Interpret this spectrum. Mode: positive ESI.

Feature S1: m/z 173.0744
69.0445 1 C3H5N2+
70.0655 1 C4H8N+
74.0061 2 C2H4NS+ (loss of C5H9NO)
86.0069 1 C3H4NS+ (loss of C4H9NO)
87.0260 1 C4H7S+ (loss of C3H6N2O)
100.0761 3 C5H10NO+ (loss of C2H3NS)
102.0373 14 C4H8NS+ (loss of C3H5NO)
103.0377 1
104.0352 1
113.0710 19 C5H9N2O+ (loss of C2H4S)
114.0746 1
129.0484 13 C5H9N2S+ (loss of C2H4O)
130.0334 1
130.0508 1
131.0444 1
173.0744 100 precursor
Call: Composition C7H13N2OS+; not identified further. It comes off at 0.3 min.

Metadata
Source given for the study: food metagenome
Acquired on: maXis
Method: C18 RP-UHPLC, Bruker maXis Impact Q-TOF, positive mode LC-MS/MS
Extract: ethanol
Material: food and beverage
Title: Global Foodomics dataset 3500
